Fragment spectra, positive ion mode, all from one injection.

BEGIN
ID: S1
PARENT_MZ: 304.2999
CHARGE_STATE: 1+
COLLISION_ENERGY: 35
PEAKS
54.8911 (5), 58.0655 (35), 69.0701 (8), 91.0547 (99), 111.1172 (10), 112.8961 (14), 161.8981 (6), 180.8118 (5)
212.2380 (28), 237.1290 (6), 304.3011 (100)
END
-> Benzododecinium, CCCCCCCCCCCC[N+](C)(C)Cc1ccccc1 or a close isomer (C21H38N, [M]+). Class: Benzene and substituted derivatives. (p = 0.94). Retention time: 2.8 min.
Annotated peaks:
- 58.0655: C3H8N+
- 69.0701: C5H9+
- 91.0547: C7H7+
- 111.1172: C8H15+ loss of C13H23N
- 212.2380: C14H30N+ loss of C7H8
- 304.3011: C21H38N+ (precursor)
Structure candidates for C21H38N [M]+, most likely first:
- Benzododecinium, CCCCCCCCCCCC[N+](C)(C)Cc1ccccc1, p=0.94
- something else, p=0.06

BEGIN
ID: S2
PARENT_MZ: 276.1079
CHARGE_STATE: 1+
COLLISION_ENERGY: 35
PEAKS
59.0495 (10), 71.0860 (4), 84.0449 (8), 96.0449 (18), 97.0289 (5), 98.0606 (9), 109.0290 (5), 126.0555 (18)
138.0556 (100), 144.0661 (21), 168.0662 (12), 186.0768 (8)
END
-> Composition C11H18NO7+; not identified further. Class: Organooxygen compounds. (p = 1.00). Retention time: 2.8 min.
Annotated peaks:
- 59.0495: C3H7O+
- 71.0860: C5H11+
- 84.0449: C4H6NO+ loss of C7H12O6
- 96.0449: C5H6NO+ loss of C6H12O6
- 97.0289: C5H5O2+ loss of C6H13NO5
- 98.0606: C5H8NO+ loss of C6H10O6
- 109.0290: C6H5O2+ loss of C5H13NO5
- 126.0555: C6H8NO2+ loss of C5H10O5
- 138.0556: C7H8NO2+ loss of C4H10O5
- 144.0661: C6H10NO3+ loss of C5H8O4
- 168.0662: C8H10NO3+ loss of C3H8O4
- 186.0768: C8H12NO4+ loss of C3H6O3

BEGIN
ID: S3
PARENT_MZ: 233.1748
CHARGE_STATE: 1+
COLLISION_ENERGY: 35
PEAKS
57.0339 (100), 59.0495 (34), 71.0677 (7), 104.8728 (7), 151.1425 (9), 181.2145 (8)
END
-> Composition C12H25O4+; not identified further. (p = 0.91). Retention time: 2.8 min.
Annotated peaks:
- 57.0339: C3H5O+ loss of C9H20O3
- 59.0495: C3H7O+ loss of C9H18O3
Structure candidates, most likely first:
- Tetrapropylene glycol, CC(O)COC(C)COC(C)COC(C)CO as [M+H-H2O]+, p=0.06
- CC=COCC(C)OCC(C)OCC(C)O as [M+H]+, p=0.05
- CC=COC(C)COCC(C)OCC(C)O as [M+H]+ (in silico), p=0.05
- 3-[3-(3-prop-2-enoxypropoxy)propoxy]propan-1-ol, C=CCOCCCOCCCOCCCO as [M+H]+, p=0.04
- something else, p=0.80

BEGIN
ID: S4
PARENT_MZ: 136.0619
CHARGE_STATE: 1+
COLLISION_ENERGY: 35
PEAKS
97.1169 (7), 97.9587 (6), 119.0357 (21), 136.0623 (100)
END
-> Composition C5H6N5+; not identified further. (p = 1.00). Retention time: 2.8 min.
Annotated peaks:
- 119.0357: C5H3N4+ loss of NH3
- 136.0623: C5H6N5+ (precursor)

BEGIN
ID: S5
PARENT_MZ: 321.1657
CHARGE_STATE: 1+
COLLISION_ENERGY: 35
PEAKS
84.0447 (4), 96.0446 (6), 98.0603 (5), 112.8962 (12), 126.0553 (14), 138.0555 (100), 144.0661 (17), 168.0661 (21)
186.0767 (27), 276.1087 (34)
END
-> Composition C13H25N2O7+; not identified further. Class: Organooxygen compounds. (p = 1.00). Retention time: 2.9 min.
Annotated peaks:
- 84.0447: C4H6NO+
- 96.0446: C5H6NO+
- 98.0603: C5H8NO+
- 126.0553: C6H8NO2+ loss of C7H17NO5
- 138.0555: C7H8NO2+ loss of C6H17NO5
- 144.0661: C6H10NO3+ loss of C7H15NO4
- 168.0661: C8H10NO3+ loss of C5H15NO4
- 186.0767: C8H12NO4+ loss of C5H13NO3
- 276.1087: C11H18NO7+ loss of C2H7N

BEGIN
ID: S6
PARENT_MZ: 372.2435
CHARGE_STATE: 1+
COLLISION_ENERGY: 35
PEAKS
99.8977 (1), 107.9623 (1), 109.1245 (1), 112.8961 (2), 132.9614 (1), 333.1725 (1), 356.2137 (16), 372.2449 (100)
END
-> Composition C25H30N3+; not identified further. Class: Diazanaphthalenes. (p = 0.97). Retention time: 2.9 min.
Annotated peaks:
- 356.2137: C24H26N3+ loss of CH4
- 372.2449: C25H30N3+ (precursor)

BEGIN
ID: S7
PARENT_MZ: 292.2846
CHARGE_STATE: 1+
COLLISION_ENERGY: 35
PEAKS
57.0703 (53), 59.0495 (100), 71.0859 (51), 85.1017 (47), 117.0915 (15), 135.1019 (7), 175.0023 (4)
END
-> Ion C16H38NO3+, likely [M+NH4]+ of C16H34O3; structure open. (p = 0.95). Retention time: 2.9 min.
Annotated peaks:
- 57.0703: C4H9+
- 59.0495: C3H7O+
- 71.0859: C5H11+
- 85.1017: C6H13+
- 117.0915: C6H13O2+ loss of C10H25NO
- 135.1019: C6H15O3+ loss of C10H23N

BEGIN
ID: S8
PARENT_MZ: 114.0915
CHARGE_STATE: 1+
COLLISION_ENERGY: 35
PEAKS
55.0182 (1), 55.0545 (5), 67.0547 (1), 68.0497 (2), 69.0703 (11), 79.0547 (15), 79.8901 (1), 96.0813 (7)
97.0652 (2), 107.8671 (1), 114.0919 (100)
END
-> Composition C6H12NO+; not identified further. (p = 1.00). Retention time: 2.9 min.
Annotated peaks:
- 55.0182: C3H3O+ loss of C3H9N
- 55.0545: C4H7+ loss of C2H5NO
- 67.0547: C5H7+ loss of CH5NO
- 68.0497: C4H6N+ loss of C2H6O
- 69.0703: C5H9+ loss of CH3NO
- 79.0547: C6H7+ loss of H2O + NH3
- 96.0813: C6H10N+ loss of H2O
- 97.0652: C6H9O+ loss of NH3
- 114.0919: C6H12NO+ (precursor)

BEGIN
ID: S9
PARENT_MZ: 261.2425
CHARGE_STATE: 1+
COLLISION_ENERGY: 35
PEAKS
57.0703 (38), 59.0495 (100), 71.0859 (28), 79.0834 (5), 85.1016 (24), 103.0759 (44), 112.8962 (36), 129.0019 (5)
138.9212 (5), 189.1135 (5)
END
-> Ion C15H33O3+, likely [M+H]+ of C15H32O3; structure open. Class: Organooxygen compounds. (p = 0.97). Retention time: 2.9 min.
Annotated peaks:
- 57.0703: C4H9+
- 59.0495: C3H7O+
- 71.0859: C5H11+ loss of C10H22O3
- 85.1016: C6H13+ loss of C9H20O3
- 103.0759: C5H11O2+ loss of C10H22O
Structure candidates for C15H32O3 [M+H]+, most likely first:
- 1-[2-(2-methoxyethoxy)ethoxy]decane, CCCCCCCCCCOCCOCCOC, p=0.45
- something else, p=0.55

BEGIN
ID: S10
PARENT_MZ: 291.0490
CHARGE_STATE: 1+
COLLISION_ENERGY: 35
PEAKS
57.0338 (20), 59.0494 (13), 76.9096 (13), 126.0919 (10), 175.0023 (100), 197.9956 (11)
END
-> Formula only (level 4): C8H11N4O6P, [M+H]+. Retention time: 2.9 min.
Annotated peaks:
- 57.0338: C3H5O+
- 59.0494: C3H7O+
- 126.0919: C7H12NO+ loss of CN3O5P
- 197.9956: C7H5NO4P+ loss of CH7N3O2

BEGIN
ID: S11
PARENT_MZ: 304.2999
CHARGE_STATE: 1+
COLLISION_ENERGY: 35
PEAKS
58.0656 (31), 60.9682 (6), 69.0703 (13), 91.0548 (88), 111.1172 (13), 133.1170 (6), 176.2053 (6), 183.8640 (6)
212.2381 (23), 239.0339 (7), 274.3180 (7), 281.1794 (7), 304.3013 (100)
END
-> Benzododecinium, CCCCCCCCCCCC[N+](C)(C)Cc1ccccc1 or a close isomer (C21H38N, [M]+). Class: Benzene and substituted derivatives. (p = 0.93). Retention time: 2.9 min.
Annotated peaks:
- 58.0656: C3H8N+
- 69.0703: C5H9+
- 91.0548: C7H7+
- 111.1172: C8H15+ loss of C13H23N
- 212.2381: C14H30N+ loss of C7H8
- 304.3013: C21H38N+ (precursor)
Structure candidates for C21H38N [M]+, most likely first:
- Benzododecinium, CCCCCCCCCCCC[N+](C)(C)Cc1ccccc1, p=0.93
- something else, p=0.07

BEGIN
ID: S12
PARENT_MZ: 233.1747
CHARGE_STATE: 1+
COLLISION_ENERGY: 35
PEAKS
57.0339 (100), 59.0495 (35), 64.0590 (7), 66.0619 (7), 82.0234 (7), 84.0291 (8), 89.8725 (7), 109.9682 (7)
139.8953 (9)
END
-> Composition C12H25O4+; not identified further. (p = 0.91). Retention time: 2.9 min.
Annotated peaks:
- 57.0339: C3H5O+ loss of C9H20O3
- 59.0495: C3H7O+ loss of C9H18O3
Structure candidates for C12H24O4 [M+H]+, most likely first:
- CC=COCC(C)OCC(C)OCC(C)O, p=0.05
- CC=COC(C)COCC(C)OCC(C)O (in silico), p=0.05
- something else, p=0.90

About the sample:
Species: Vibrio cholerae
Mass spectrometer: Thermo Fusion Orbitrap
Material: bacterial cells
Method: hilic pos
Strain: N16961 background
Sample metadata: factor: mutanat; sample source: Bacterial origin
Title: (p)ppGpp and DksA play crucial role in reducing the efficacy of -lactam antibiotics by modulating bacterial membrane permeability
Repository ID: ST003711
